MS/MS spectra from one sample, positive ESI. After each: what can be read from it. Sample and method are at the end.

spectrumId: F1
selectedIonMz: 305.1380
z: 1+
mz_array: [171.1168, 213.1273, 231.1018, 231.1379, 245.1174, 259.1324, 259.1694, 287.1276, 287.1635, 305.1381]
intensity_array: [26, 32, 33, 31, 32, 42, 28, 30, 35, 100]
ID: Ion formula C17H21O5+; adduct and structure open. Retention 486 s.
Peaks: 171.1168 C13H15+ (loss of C4H6O5); 213.1273 C15H17O+ (loss of C2H4O4); 231.1018 C14H15O3+ (loss of C3H6O2); 231.1379 C15H19O2+ (loss of C2H2O3); 245.1174 C15H17O3+ (loss of C2H4O2); 259.1324 C16H19O3+ (loss of CH2O2); 287.1276 C17H19O4+ (loss of H2O); 305.1381 C17H21O5+ precursor

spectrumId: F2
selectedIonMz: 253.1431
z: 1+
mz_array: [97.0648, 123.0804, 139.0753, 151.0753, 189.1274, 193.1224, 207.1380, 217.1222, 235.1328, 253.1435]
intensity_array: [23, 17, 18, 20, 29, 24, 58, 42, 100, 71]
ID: Ion C14H21O4+, likely [M+H]+ of C14H20O4; structure open. Retention 497 s.
Peaks: 97.0648 C6H9O+ (loss of C8H12O3); 123.0804 C8H11O+ (loss of C6H10O3); 139.0753 C8H11O2+ (loss of C6H10O2); 151.0753 C9H11O2+ (loss of C5H10O2); 189.1274 C13H17O+ (loss of CH2O2 + H2O); 193.1224 C12H17O2+ (loss of C2H4O2); 207.1380 C13H19O2+ (loss of CH2O2); 217.1222 C14H17O2+ (loss of 2 H2O); 235.1328 C14H19O3+ (loss of H2O); 253.1435 C14H21O4+ precursor

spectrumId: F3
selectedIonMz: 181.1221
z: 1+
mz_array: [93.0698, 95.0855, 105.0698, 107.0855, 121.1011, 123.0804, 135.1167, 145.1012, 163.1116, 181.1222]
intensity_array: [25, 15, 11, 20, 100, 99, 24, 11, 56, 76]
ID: Ion formula C11H17O2+; adduct and structure open. Retention 496 s.
Peaks: 93.0698 C7H9+ (loss of C4H8O2); 95.0855 C7H11+ (loss of C4H6O2); 105.0698 C8H9+ (loss of C3H8O2); 107.0855 C8H11+ (loss of C3H6O2); 121.1011 C9H13+ (loss of C2H4O2); 123.0804 C8H11O+ (loss of C3H6O); 135.1167 C10H15+ (loss of CH2O2); 145.1012 C11H13+ (loss of 2 H2O); 163.1116 C11H15O+ (loss of H2O); 181.1222 C11H17O2+ precursor

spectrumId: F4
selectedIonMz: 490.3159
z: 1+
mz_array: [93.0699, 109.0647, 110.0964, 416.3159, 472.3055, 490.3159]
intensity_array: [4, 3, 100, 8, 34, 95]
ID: Ion formula C28H44NO6+; adduct and structure open. Retention 514 s.
Peaks: 93.0699 C7H9+; 110.0964 C7H12N+; 416.3159 C26H42NO3+ (loss of C2H2O3); 472.3055 C28H42NO5+ (loss of H2O); 490.3159 C28H44NO6+ precursor

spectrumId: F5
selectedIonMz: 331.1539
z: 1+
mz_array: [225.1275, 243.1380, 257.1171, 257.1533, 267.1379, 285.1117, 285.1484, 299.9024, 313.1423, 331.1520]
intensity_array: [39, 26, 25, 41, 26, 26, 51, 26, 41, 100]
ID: Ion formula C19H23O5+; adduct and structure open. Retention 489 s.
Peaks: 225.1275 C16H17O+ (loss of C3H6O4); 243.1380 C16H19O2+ (loss of C3H4O3); 257.1171 C16H17O3+ (loss of C3H6O2); 257.1533 C17H21O2+ (loss of C2H2O3); 267.1379 C18H19O2+ (loss of CH2O2 + H2O); 285.1117 C17H17O4+ (loss of C2H6O); 285.1484 C18H21O3+ (loss of CH2O2); 313.1423 C19H21O4+ (loss of H2O); 331.1520 C19H23O5+ precursor

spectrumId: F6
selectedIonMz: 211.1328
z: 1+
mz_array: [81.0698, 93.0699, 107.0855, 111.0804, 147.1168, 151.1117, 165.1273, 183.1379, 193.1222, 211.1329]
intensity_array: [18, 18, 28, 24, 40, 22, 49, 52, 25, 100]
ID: Ion formula C12H19O3+; adduct and structure open. Retention 494 s.
Peaks: 81.0698 C6H9+ (loss of C6H10O3); 93.0699 C7H9+ (loss of C5H10O3); 107.0855 C8H11+ (loss of C4H8O3); 111.0804 C7H11O+ (loss of C5H8O2); 147.1168 C11H15+ (loss of CH2O2 + H2O); 151.1117 C10H15O+ (loss of C2H4O2); 165.1273 C11H17O+ (loss of CH2O2); 183.1379 C11H19O2+ (loss of CO); 193.1222 C12H17O2+ (loss of H2O); 211.1329 C12H19O3+ precursor

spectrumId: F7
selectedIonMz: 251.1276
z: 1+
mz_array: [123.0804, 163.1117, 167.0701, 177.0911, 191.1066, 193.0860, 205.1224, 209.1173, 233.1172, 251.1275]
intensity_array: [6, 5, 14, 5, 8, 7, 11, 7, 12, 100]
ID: Ion formula C14H19O4+; adduct and structure open. Retention 497 s.
Peaks: 123.0804 C8H11O+ (loss of C6H8O3); 163.1117 C11H15O+ (loss of C3H4O3); 167.0701 C9H11O3+ (loss of C5H8O); 177.0911 C11H13O2+ (loss of C3H6O2); 191.1066 C12H15O2+ (loss of C2H4O2); 193.0860 C11H13O3+ (loss of C3H6O); 205.1224 C13H17O2+ (loss of CH2O2); 209.1173 C12H17O3+ (loss of C2H2O); 233.1172 C14H17O3+ (loss of H2O); 251.1275 C14H19O4+ precursor

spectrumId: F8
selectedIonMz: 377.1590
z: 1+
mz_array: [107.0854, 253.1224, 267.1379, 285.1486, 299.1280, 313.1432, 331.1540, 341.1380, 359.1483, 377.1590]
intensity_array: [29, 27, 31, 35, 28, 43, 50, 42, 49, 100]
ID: Ion formula C20H25O7+; adduct and structure open. Retention 503 s.
Peaks: 107.0854 C8H11+; 253.1224 C17H17O2+ (loss of C3H8O5); 267.1379 C18H19O2+ (loss of C2H6O5); 285.1486 C18H21O3+ (loss of C2H4O4); 299.1280 C18H19O4+ (loss of C2H6O3); 313.1432 C19H21O4+ (loss of CH2O2 + H2O); 331.1540 C19H23O5+ (loss of CH2O2); 341.1380 C20H21O5+ (loss of 2 H2O); 359.1483 C20H23O6+ (loss of H2O); 377.1590 C20H25O7+ precursor

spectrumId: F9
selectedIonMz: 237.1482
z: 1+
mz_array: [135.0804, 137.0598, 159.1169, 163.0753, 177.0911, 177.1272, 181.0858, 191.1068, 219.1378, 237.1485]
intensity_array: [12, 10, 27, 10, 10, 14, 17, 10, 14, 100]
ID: Ion C14H21O3+, likely [M+H]+ of C14H20O3; structure open. Retention 502 s.
Peaks: 135.0804 C9H11O+ (loss of C5H10O2); 137.0598 C8H9O2+ (loss of C6H12O); 159.1169 C12H15+ (loss of C2H6O3); 163.0753 C10H11O2+ (loss of C4H10O); 177.0911 C11H13O2+ (loss of C3H8O); 177.1272 C12H17O+ (loss of C2H4O2); 181.0858 C10H13O3+ (loss of C4H8); 191.1068 C12H15O2+ (loss of C2H6O); 219.1378 C14H19O2+ (loss of H2O); 237.1485 C14H21O3+ precursor

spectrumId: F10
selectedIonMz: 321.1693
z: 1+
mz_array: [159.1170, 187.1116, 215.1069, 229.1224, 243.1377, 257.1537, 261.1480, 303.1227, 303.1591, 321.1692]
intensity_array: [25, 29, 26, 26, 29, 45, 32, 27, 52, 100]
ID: Ion C18H25O5+, likely [M+H]+ of C18H24O5; structure open. Retention 517 s.
Peaks: 159.1170 C12H15+ (loss of C6H10O5); 187.1116 C13H15O+ (loss of C5H10O4); 215.1069 C14H15O2+ (loss of C4H10O3); 229.1224 C15H17O2+ (loss of C3H8O3); 243.1377 C16H19O2+ (loss of C2H6O3); 257.1537 C17H21O2+ (loss of CH2O2 + H2O); 261.1480 C16H21O3+ (loss of C2H4O2); 303.1591 C18H23O4+ (loss of H2O); 321.1692 C18H25O5+ precursor

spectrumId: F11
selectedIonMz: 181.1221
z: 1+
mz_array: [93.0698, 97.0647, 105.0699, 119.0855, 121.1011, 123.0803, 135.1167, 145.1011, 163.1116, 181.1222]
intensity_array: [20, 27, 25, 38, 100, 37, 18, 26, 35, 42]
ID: Ion formula C11H17O2+; adduct and structure open. Retention 516 s.
Peaks: 93.0698 C7H9+ (loss of C4H8O2); 97.0647 C6H9O+ (loss of C5H8O); 105.0699 C8H9+ (loss of C3H8O2); 119.0855 C9H11+ (loss of C2H6O2); 121.1011 C9H13+ (loss of C2H4O2); 123.0803 C8H11O+ (loss of C3H6O); 135.1167 C10H15+ (loss of CH2O2); 145.1011 C11H13+ (loss of 2 H2O); 163.1116 C11H15O+ (loss of H2O); 181.1222 C11H17O2+ precursor

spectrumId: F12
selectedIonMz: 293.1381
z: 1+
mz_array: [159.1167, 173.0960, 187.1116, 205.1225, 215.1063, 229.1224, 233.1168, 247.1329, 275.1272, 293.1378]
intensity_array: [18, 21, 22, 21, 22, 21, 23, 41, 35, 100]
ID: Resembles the [M+H]+ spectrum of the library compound (CC(C(=O)O)=C1CCC2(C)CCC(=O)C(C)C2C1=O, m/z 265.1434); the precursor differs by +CO. So [M+H]+ of C16H20O5. The link is tentative. Retention 491 s.
Peaks: 159.1167 C12H15+ (loss of C4H6O5); 173.0960 C12H13O+ (loss of C4H8O4); 187.1116 C13H15O+ (loss of C3H6O4); 205.1225 C13H17O2+ (loss of C3H4O3); 229.1224 C15H17O2+ (loss of CH2O2 + H2O); 233.1168 C14H17O3+ (loss of C2H4O2); 247.1329 C15H19O3+ (loss of CH2O2); 275.1272 C16H19O4+ (loss of H2O); 293.1378 C16H21O5+ precursor

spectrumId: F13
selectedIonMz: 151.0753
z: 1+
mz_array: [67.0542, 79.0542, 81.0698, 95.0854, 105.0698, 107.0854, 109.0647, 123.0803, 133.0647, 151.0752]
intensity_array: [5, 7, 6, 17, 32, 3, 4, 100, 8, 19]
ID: Ion formula C9H11O2+; adduct and structure open. Retention 507 s.
Peaks: 67.0542 C5H7+ (loss of C4H4O2); 79.0542 C6H7+ (loss of C3H4O2); 81.0698 C6H9+ (loss of C3H2O2); 95.0854 C7H11+ (loss of C2O2); 105.0698 C8H9+ (loss of CH2O2); 123.0803 C8H11O+ (loss of CO); 133.0647 C9H9O+ (loss of H2O); 151.0752 C9H11O2+ precursor

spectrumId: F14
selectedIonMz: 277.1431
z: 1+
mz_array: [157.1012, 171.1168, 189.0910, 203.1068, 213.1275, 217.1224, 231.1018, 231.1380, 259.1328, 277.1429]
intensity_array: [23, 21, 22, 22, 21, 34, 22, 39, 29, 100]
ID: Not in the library, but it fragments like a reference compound (CC(C(=O)O)=C1CCC2(C)CCC(=O)C(C)C2C1=O) offset by +12.0000 = +C. That gives C16H20O4 ([M+H]+). The link is tentative. Retention 508 s.
Peaks: 157.1012 C12H13+ (loss of C4H8O4); 171.1168 C13H15+ (loss of C3H6O4); 189.0910 C12H13O2+ (loss of C4H8O2); 203.1068 C13H15O2+ (loss of C3H6O2); 213.1275 C15H17O+ (loss of CH2O2 + H2O); 217.1224 C14H17O2+ (loss of C2H4O2); 231.1380 C15H19O2+ (loss of CH2O2); 259.1328 C16H19O3+ (loss of H2O); 277.1429 C16H21O4+ precursor

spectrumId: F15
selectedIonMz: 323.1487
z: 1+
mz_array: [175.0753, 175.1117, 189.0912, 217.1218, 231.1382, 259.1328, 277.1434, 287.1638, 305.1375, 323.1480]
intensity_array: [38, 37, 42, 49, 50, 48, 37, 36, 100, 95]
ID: Ion C17H23O6+, likely [M+H]+ of C17H22O6; structure open. Retention 488 s.
Peaks: 175.0753 C11H11O2+ (loss of C6H12O4); 175.1117 C12H15O+ (loss of C5H8O5); 189.0912 C12H13O2+ (loss of C5H10O4); 217.1218 C14H17O2+ (loss of C3H6O4); 231.1382 C15H19O2+ (loss of C2H4O4); 259.1328 C16H19O3+ (loss of CH2O2 + H2O); 277.1434 C16H21O4+ (loss of CH2O2); 305.1375 C17H21O5+ (loss of H2O); 323.1480 C17H23O6+ precursor

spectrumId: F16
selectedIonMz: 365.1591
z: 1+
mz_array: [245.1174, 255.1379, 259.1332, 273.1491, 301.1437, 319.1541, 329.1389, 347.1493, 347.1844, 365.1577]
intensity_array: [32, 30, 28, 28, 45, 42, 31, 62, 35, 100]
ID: Ion C19H25O7+, likely [M+H]+ of C19H24O7; structure open. Retention 506 s.
Peaks: 245.1174 C15H17O3+ (loss of C4H8O4); 255.1379 C17H19O2+ (loss of C2H6O5); 259.1332 C16H19O3+ (loss of C3H6O4); 273.1491 C17H21O3+ (loss of C2H4O4); 301.1437 C18H21O4+ (loss of CH2O2 + H2O); 319.1541 C18H23O5+ (loss of CH2O2); 329.1389 C19H21O5+ (loss of 2 H2O); 347.1493 C19H23O6+ (loss of H2O); 365.1577 C19H25O7+ precursor

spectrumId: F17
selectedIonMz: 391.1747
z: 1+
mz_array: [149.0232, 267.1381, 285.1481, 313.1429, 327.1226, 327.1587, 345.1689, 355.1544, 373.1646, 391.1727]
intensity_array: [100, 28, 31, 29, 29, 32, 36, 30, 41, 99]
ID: Ion C21H27O7+, likely [M+H]+ of C21H26O7; structure open. Retention 497 s.
Candidates for C21H26O7 [M+H]+, with the chance of each: Salvinorin B, COC(=O)C1CC(O)C(=O)C2C1(C)CCC1C(=O)OC(c3ccoc3)CC12C 0.39; C=C1CC23CC1(O)CCC2C12C=COC(O1)C(C)(C(=O)OC)C2C3C(=O)OC 0.11; none of these 0.50
Peaks: 149.0232 C8H5O3+; 267.1381 C18H19O2+ (loss of C3H8O5); 285.1481 C18H21O3+ (loss of C3H6O4); 313.1429 C19H21O4+ (loss of C2H6O3); 327.1226 C19H19O5+ (loss of C2H8O2); 327.1587 C20H23O4+ (loss of CH2O2 + H2O); 345.1689 C20H25O5+ (loss of CH2O2); 355.1544 C21H23O5+ (loss of 2 H2O); 373.1646 C21H25O6+ (loss of H2O); 391.1727 C21H27O7+ precursor

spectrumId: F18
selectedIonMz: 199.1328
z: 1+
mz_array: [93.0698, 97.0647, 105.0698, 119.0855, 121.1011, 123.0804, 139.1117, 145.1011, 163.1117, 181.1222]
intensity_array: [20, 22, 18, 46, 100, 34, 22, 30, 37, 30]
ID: Ion C11H19O3+, likely [M+H]+ of C11H18O3; structure open. Retention 514 s.
Peaks: 93.0698 C7H9+ (loss of C4H10O3); 97.0647 C6H9O+ (loss of C5H10O2); 105.0698 C8H9+ (loss of C3H10O3); 119.0855 C9H11+ (loss of C2H8O3); 121.1011 C9H13+ (loss of C2H6O3); 123.0804 C8H11O+ (loss of C3H8O2); 139.1117 C9H15O+ (loss of C2H4O2); 145.1011 C11H13+ (loss of 3 H2O); 163.1117 C11H15O+ (loss of 2 H2O); 181.1222 C11H17O2+ (loss of H2O)

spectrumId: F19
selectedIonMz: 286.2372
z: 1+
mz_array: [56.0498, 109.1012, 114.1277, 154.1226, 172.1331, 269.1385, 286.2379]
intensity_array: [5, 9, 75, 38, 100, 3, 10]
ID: Ion C16H32NO3+, likely [M+H]+ of C16H31NO3; structure open. Retention 496 s.
Peaks: 56.0498 C3H6N+; 109.1012 C8H13+ (loss of C8H19NO3); 114.1277 C7H16N+ (loss of C9H16O3); 154.1226 C9H16NO+ (loss of C7H16O2); 172.1331 C9H18NO2+ (loss of C7H14O); 286.2379 C16H32NO3+ precursor

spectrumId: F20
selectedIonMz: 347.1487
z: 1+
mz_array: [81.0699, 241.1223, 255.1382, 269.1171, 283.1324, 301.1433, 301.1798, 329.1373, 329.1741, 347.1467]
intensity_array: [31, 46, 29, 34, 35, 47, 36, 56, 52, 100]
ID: Ion formula C19H23O6+; adduct and structure open. Possibly an in-source product of F16. Retention 506 s.
Peaks: 81.0699 C6H9+; 241.1223 C16H17O2+ (loss of C3H6O4); 255.1382 C17H19O2+ (loss of C2H4O4); 269.1171 C17H17O3+ (loss of C2H6O3); 283.1324 C18H19O3+ (loss of CH2O2 + H2O); 301.1433 C18H21O4+ (loss of CH2O2); 329.1373 C19H21O5+ (loss of H2O); 347.1467 C19H23O6+ precursor

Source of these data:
Listed for the study as a whole: Synechococcus, environmental samples
Mass spectrometer: Q Exactive
Preparation in this study: Positive mode LC-MS/MS on a Q Exactive; marine dissolved organic matter and algal extracts.
Method: positive mode MS/MS, Q Exactive
Study: DOM Interlab-LCMS 2021 - lab22
Repository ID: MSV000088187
